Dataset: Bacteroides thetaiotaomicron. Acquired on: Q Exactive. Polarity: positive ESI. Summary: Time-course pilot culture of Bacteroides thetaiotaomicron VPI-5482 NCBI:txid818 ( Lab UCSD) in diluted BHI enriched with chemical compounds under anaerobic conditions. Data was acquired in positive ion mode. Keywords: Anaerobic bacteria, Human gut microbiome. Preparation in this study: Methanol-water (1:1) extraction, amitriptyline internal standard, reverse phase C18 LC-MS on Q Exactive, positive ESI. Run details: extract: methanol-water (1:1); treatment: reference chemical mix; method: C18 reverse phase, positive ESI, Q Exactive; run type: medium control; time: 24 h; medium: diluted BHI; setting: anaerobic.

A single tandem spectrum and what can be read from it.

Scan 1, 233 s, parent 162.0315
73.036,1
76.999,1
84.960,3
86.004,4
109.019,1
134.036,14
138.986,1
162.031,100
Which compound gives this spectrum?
No confident match or formula.
